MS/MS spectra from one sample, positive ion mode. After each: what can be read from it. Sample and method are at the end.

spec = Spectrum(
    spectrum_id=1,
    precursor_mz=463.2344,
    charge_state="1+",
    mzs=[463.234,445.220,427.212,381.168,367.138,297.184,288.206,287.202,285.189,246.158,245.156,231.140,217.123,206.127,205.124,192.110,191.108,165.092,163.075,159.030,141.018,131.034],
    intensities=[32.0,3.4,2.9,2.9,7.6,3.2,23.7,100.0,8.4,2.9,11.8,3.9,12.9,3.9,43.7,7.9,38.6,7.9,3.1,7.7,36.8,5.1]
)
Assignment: Composition C25H35O8+; not identified further. Confidence 0.97. It comes off at 3.8 min.
Peak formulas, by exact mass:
- 463.234 = C25H35O8+ precursor
- 367.138 = C18H23O8+ (C7H12 lost)
- 287.202 = C19H27O2+
- 245.156 = C16H21O2+
- 217.123 = C14H17O2+
- 205.124 = C13H17O2+
- 191.108 = C12H15O2+
- 165.092 = C10H13O2+
- 159.030 = C6H7O5+
- 141.018 = C6H5O4+
- 131.034 = C5H7O4+

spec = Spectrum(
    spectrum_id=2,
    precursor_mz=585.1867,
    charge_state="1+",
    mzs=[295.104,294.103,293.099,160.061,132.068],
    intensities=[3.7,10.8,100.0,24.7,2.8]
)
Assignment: Composition C20H33N4O16+; not identified further. Confidence 0.98. It comes off at 0.4 min.
Peak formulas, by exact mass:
- 160.061 = C6H10NO4+

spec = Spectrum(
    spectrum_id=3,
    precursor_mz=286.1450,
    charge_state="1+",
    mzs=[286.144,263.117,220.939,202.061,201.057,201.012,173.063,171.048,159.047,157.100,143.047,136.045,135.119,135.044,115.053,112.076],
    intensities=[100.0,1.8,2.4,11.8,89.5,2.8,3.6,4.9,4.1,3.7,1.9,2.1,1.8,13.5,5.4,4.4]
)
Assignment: Piperine, C17H19NO3, [M+H]+, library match (level 2). SMILES C1CCN(C(=O)C=CC=Cc2ccc3c(c2)OCO3)CC1 A positional isomer or stereoisomer could give the same spectrum. It comes off at 3.9 min.
Peak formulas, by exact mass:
- 286.144 = C17H20NO3+ precursor
- 135.044 = C8H7O2+
- 115.053 = C9H7+
- 112.076 = C6H10NO+ from *C(=O)N1CCCCC1

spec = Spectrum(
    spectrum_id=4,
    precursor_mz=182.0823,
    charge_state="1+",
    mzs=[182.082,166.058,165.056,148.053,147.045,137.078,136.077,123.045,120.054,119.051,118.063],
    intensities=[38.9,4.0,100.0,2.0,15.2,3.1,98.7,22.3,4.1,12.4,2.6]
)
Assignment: Level 2: Tyrosine | C9H11NO3 | [M+H]+ | NC(Cc1ccc(O)cc1)C(=O)O. It comes off at 0.4 min.
Peak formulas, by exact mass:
- 182.082 = C9H12NO3+ precursor
- 165.056 = C9H9O3+ (NH3 lost)
- 147.045 = C9H7O2+ (H2O + NH3 lost)
- 136.077 = C8H10NO+ (CH2O2 lost)
- 123.045 = C7H7O2+ (C2H5NO lost)

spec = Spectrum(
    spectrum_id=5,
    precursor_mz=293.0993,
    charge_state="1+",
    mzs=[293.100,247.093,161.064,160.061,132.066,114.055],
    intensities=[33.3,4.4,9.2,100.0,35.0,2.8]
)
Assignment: Neutral formula C10H16N2O8 ([M+H]+); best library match EDTA, SMILES O=C(O)CN(CCN(CC(=O)O)CC(=O)O)CC(=O)O. It comes off at 0.3 min.
Peak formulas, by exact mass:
- 293.100 = C10H17N2O8+ precursor
- 247.093 = C9H15N2O6+ (CH2O2 lost)
- 160.061 = C6H10NO4+ from *CCN(CC(=O)O)CC(=O)O
- 132.066 = C5H10NO3+
- 114.055 = C5H8NO2+

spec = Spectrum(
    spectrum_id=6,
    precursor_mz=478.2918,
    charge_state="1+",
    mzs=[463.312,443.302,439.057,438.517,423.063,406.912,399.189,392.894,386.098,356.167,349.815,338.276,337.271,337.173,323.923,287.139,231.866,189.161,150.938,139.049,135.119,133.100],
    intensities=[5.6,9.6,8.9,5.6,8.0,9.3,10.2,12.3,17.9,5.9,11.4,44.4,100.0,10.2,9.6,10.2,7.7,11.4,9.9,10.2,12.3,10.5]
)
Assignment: Lipid: LPE 18:2 (C23H44NO7P, [M+H]+). It comes off at 4.2 min.
Peak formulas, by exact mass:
- 337.271 = C21H37O3+
- 287.139 = C14H24O4P+
- 133.100 = C10H13+

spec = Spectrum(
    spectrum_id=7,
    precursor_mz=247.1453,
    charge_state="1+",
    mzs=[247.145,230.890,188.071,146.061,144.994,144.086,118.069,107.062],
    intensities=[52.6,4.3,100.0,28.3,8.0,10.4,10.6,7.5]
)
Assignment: Composition C14H19N2O2+; not identified further. Confidence 0.99. It comes off at 2.0 min.
Peak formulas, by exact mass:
- 247.145 = C14H19N2O2+ precursor
- 188.071 = C11H10NO2+ (C3H9N lost)
- 146.061 = C9H8NO+
- 107.062 = C6H7N2+

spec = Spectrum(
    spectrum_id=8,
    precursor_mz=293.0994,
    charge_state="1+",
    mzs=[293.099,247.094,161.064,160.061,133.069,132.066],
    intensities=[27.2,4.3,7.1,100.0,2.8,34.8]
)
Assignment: Neutral formula C10H16N2O8 ([M+H]+); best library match EDTA, SMILES O=C(O)CN(CCN(CC(=O)O)CC(=O)O)CC(=O)O. It comes off at 0.3 min.
Peak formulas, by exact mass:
- 293.099 = C10H17N2O8+ precursor
- 247.094 = C9H15N2O6+ (CH2O2 lost)
- 160.061 = C6H10NO4+ from *CCN(CC(=O)O)CC(=O)O
- 132.066 = C5H10NO3+

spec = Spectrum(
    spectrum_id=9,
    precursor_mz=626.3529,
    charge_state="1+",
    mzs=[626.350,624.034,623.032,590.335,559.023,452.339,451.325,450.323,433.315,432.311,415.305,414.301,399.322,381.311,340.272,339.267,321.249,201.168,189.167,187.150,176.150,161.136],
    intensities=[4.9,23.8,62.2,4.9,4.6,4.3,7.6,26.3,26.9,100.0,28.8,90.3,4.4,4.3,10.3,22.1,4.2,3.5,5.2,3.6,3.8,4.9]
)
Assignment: Likely formula C32H51NO11 ([M+H]+, ion C32H52NO11+). Confidence 0.97. It comes off at 3.4 min.
Possible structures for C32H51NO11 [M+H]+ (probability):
- 24% Glycochenodeoxycholic acid 3-glucuronide, CC(CCC(=O)NCC(=O)O)C1CCC2C3C(O)CC4CC(OC5OC(C(=O)O)C(O)C(O)C5O)CCC4(C)C3CCC12C
- 5% CC(CCC(=O)NCC(=O)O)C1CCC2C3CCC4CC(OC5OC(C(=O)O)C(O)C(O)C5O)CCC4(C)C3CC(O)C12C (in silico)
- 71% not listed
Peak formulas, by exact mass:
- 626.350 = C32H52NO11+ precursor
- 590.335 = C32H48NO9+ (2 H2O lost)
- 452.339 = C26H46NO5+
- 450.323 = C26H44NO5+
- 432.311 = C26H42NO4+
- 414.301 = C26H40NO3+
- 399.322 = C27H43O2+
- 381.311 = C27H41O+
- 339.267 = C24H35O+

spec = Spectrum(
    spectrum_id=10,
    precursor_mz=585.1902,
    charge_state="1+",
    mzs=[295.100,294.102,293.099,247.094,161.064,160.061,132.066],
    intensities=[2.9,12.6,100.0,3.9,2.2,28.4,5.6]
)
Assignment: Composition C20H33N4O16+; not identified further. Class: Carboxylic acids and derivatives. Confidence 0.98. It comes off at 0.4 min.
Peak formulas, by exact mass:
- 160.061 = C6H10NO4+
- 132.066 = C5H10NO3+

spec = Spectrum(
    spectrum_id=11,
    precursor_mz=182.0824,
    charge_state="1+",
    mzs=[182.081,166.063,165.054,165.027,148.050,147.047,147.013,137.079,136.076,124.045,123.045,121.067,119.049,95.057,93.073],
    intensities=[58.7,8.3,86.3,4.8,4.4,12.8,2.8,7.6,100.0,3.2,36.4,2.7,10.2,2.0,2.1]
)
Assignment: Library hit: Tyrosine; C9H11NO3; [M+H]+; NC(Cc1ccc(O)cc1)C(=O)O. It comes off at 0.4 min.
Peak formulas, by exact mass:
- 182.081 = C9H12NO3+ precursor
- 165.054 = C9H9O3+ (NH3 lost)
- 136.076 = C8H10NO+ (CH2O2 lost)
- 123.045 = C7H7O2+ (C2H5NO lost)
- 119.049 = C8H7O+ (CH5NO2 lost)

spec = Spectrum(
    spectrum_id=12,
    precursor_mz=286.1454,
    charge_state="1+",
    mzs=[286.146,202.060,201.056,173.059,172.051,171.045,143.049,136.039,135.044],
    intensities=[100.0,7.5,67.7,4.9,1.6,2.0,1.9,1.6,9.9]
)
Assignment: Neutral formula C17H19NO3 ([M+H]+); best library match Piperine, SMILES O=C(C=CC=Cc1ccc2c(c1)OCO2)N1CCCCC1. No standard was run, so an isomer is possible. It comes off at 3.9 min.
Peak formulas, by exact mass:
- 286.146 = C17H20NO3+ precursor
- 201.056 = C12H9O3+ from *C(=O)C=CC=Cc1ccc2c(c1)OCO2
- 173.059 = C11H9O2+ from *C=CC=Cc1ccc2c(c1)OCO2
- 171.045 = C11H7O2+
- 143.049 = C10H7O+
- 135.044 = C8H7O2+

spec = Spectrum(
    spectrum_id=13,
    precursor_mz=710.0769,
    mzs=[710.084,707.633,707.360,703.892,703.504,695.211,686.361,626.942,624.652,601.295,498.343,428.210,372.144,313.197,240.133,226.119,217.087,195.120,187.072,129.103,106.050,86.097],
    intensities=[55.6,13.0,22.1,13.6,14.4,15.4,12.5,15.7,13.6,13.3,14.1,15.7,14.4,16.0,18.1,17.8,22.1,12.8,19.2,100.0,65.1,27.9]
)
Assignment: No confident match or formula. It comes off at 2.4 min.

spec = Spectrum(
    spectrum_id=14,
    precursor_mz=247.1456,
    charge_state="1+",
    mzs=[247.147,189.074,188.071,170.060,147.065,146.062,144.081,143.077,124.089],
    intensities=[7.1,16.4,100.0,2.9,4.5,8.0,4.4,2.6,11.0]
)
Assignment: Composition C14H19N2O2+; not identified further. Confidence 0.99. It comes off at 2.0 min.
Peak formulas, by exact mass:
- 247.147 = C14H19N2O2+ precursor
- 188.071 = C11H10NO2+ (C3H9N lost)
- 146.062 = C9H8NO+
- 144.081 = C10H10N+

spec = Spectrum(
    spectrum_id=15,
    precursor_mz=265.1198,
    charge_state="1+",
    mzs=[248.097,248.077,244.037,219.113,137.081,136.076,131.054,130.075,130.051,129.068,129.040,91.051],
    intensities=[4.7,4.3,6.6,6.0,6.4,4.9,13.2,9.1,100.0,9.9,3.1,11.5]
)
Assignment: Best structure, with high confidence: Phenylacetylglutamine, NC(=O)CCC(NC(=O)Cc1ccccc1)C(=O)O (C13H16N2O4, [M+H]+). Confidence 0.92. It comes off at 2.2 min.
Possible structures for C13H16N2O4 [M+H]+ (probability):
- 92% Phenylacetylglutamine, NC(=O)CCC(NC(=O)Cc1ccccc1)C(=O)O
- 8% not listed
Peak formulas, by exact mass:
- 219.113 = C12H15N2O2+ (CH2O2 lost)
- 137.081 = C5H13O4+
- 136.076 = C8H10NO+ from *NC(=O)Cc1ccccc1
- 130.051 = C5H8NO3+ from *C(CCC(N)=O)C(=O)O
- 91.051 = C2H7N2O2+

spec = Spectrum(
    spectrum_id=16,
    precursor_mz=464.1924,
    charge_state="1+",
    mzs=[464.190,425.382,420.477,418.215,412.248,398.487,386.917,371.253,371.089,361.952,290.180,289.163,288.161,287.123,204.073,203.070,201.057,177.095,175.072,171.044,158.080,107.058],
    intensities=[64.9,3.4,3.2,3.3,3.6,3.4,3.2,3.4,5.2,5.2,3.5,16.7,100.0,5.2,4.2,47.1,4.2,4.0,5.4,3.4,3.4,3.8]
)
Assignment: Likely formula C23H29NO9 ([M+H]+, ion C23H30NO9+). Confidence 0.91. It comes off at 3.0 min.
Possible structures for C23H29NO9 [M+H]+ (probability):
- 20% COc1cc(C=CC=CC(=O)N2CCCCC2)ccc1OC1OC(C(=O)O)C(O)C(O)C1O (in silico)
- 80% not listed
Peak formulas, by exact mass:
- 464.190 = C23H30NO9+ precursor
- 288.161 = C17H22NO3+
- 203.070 = C12H11O3+

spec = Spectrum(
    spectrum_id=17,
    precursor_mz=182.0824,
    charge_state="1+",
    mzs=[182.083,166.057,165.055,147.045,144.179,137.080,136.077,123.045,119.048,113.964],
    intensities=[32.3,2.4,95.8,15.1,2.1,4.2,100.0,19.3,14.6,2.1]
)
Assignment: Level 2: Tyrosine | C9H11NO3 | [M+H]+ | NC(Cc1ccc(O)cc1)C(=O)O No standard was run, so an isomer is possible. It comes off at 0.4 min.
Peak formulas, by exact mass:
- 182.083 = C9H12NO3+ precursor
- 165.055 = C9H9O3+ (NH3 lost)
- 147.045 = C9H7O2+ (H2O + NH3 lost)
- 136.077 = C8H10NO+ (CH2O2 lost)
- 123.045 = C7H7O2+ (C2H5NO lost)
- 119.048 = C8H7O+ (CH5NO2 lost)

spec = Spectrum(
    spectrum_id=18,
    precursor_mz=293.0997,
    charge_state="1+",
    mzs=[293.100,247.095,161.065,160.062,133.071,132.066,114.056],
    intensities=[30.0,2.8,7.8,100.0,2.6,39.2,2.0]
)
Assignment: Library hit: EDTA; C10H16N2O8; [M+H]+; O=C(O)CN(CCN(CC(=O)O)CC(=O)O)CC(=O)O. It comes off at 0.3 min.
Peak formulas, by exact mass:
- 293.100 = C10H17N2O8+ precursor
- 247.095 = C9H15N2O6+ (CH2O2 lost)
- 160.062 = C6H10NO4+ from *CCN(CC(=O)O)CC(=O)O
- 132.066 = C5H10NO3+
- 114.056 = C5H8NO2+

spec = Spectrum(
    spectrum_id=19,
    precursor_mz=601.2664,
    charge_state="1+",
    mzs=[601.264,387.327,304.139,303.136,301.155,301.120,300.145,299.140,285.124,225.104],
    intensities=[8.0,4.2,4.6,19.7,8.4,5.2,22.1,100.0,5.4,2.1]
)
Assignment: Likely formula C33H36N4O7 ([M+H]+, ion C33H37N4O7+). Class: Tetrapyrroles and derivatives. Confidence 0.93. It comes off at 3.6 min.
Peak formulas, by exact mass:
- 601.264 = C33H37N4O7+ precursor
- 301.155 = C17H21N2O3+
- 285.124 = C16H17N2O3+

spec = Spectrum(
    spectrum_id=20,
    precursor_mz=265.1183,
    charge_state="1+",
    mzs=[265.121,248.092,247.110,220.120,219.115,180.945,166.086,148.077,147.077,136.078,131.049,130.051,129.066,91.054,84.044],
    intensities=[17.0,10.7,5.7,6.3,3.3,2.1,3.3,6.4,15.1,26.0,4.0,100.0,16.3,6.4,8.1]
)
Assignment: [M+H]+ of Phenylacetylglutamine (C13H16N2O4); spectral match. NC(=O)CCC(NC(=O)Cc1ccccc1)C(=O)O. It comes off at 2.2 min.
Peak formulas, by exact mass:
- 265.121 = C13H17N2O4+ precursor
- 248.092 = C13H14NO4+ (NH3 lost)
- 247.110 = C13H15N2O3+ (H2O lost)
- 147.077 = C5H11N2O3+ from *NC(CCC(N)=O)C(=O)O
- 130.051 = C5H8NO3+ from *C(CCC(N)=O)C(=O)O
- 129.066 = C5H9N2O2+
- 91.054 = C7H7+ benzyl/tropylium
- 84.044 = C4H6NO+

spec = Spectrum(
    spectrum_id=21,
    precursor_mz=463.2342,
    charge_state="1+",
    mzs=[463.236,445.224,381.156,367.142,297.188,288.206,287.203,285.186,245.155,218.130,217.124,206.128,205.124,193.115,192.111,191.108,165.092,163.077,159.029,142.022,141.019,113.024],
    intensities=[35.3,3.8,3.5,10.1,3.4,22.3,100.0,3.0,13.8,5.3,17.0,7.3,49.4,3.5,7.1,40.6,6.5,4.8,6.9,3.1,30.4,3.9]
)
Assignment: Composition C25H35O8+; not identified further. Confidence 0.98. It comes off at 3.8 min.
Peak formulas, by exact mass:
- 463.236 = C25H35O8+ precursor
- 367.142 = C18H23O8+ (C7H12 lost)
- 287.203 = C19H27O2+
- 245.155 = C16H21O2+
- 217.124 = C14H17O2+
- 205.124 = C13H17O2+
- 191.108 = C12H15O2+
- 165.092 = C10H13O2+
- 163.077 = C10H11O2+
- 159.029 = C6H7O5+
- 141.019 = C6H5O4+

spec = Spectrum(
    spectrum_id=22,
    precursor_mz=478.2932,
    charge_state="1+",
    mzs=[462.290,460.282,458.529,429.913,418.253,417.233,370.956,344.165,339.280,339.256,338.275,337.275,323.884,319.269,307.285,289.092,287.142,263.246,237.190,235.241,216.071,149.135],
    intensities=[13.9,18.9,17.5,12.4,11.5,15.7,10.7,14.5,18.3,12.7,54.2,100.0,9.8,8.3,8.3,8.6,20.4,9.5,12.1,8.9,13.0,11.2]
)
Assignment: Lipid: LPE 18:2 (C23H44NO7P, [M+H]+). It comes off at 4.2 min.
Peak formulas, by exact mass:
- 460.282 = C23H43NO6P+ (H2O lost)
- 339.256 = C20H35O4+
- 337.275 = C21H37O3+
- 287.142 = C14H24O4P+
- 235.241 = C17H31+

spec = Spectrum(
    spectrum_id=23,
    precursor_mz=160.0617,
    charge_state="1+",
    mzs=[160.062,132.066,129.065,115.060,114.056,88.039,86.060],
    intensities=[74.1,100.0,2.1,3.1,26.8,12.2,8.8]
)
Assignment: Composition C6H10NO4+; not identified further. Possibly formed in the source. Confidence 0.96. It comes off at 0.4 min.
Peak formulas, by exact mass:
- 160.062 = C6H10NO4+ precursor
- 132.066 = C5H10NO3+ (CO lost)
- 114.056 = C5H8NO2+ (CH2O2 lost)
- 88.039 = C3H6NO2+ (C3H4O2 lost)
- 86.060 = C4H8NO+ (C2H2O3 lost)

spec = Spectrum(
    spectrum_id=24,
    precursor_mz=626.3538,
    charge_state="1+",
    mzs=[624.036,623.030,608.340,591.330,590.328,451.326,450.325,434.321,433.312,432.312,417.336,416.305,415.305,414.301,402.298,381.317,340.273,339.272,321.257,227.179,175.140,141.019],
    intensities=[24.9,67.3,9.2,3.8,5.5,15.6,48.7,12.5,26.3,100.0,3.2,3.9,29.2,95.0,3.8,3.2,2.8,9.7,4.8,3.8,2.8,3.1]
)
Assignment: Likely formula C32H51NO11 ([M+H]+, ion C32H52NO11+). Confidence 0.94. It comes off at 3.4 min.
Possible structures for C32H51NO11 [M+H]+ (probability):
- 23% Glycochenodeoxycholic acid 3-glucuronide, CC(CCC(=O)NCC(=O)O)C1CCC2C3C(O)CC4CC(OC5OC(C(=O)O)C(O)C(O)C5O)CCC4(C)C3CCC12C
- 8% CC(CCC(=O)NCC(=O)O)C1CCC2C3CCC4CC(OC5OC(C(=O)O)C(O)C(O)C5O)CCC4(C)C3CC(O)C12C (in silico)
- 69% not listed
Peak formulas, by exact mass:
- 608.340 = C32H50NO10+ (H2O lost)
- 590.328 = C32H48NO9+ (2 H2O lost)
- 450.325 = C26H44NO5+
- 432.312 = C26H42NO4+
- 414.301 = C26H40NO3+
- 339.272 = C24H35O+
- 321.257 = C24H33+

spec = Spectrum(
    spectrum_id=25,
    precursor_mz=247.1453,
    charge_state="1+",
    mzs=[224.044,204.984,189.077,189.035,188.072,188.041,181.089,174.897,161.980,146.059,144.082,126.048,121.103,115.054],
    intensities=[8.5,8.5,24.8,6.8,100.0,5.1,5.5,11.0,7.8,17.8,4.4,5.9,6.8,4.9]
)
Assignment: Composition C14H19N2O2+; not identified further. Confidence 0.99. It comes off at 2.0 min.
Peak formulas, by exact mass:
- 188.072 = C11H10NO2+ (C3H9N lost)
- 146.059 = C9H8NO+
- 144.082 = C10H10N+
- 115.054 = C9H7+

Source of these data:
Species: Homo sapiens
Instrument: maXis
Preparation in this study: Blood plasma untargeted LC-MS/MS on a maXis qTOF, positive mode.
This injection: material: blood plasma; clinical group: before antibiotics; method: LC-MS/MS positive mode maXis; time: 030 min after dosing; treatment: probe drugs (omeprazole, dextromethorphan, caffeine, midazolam)
Project: INN - Drug Metabolism Blood
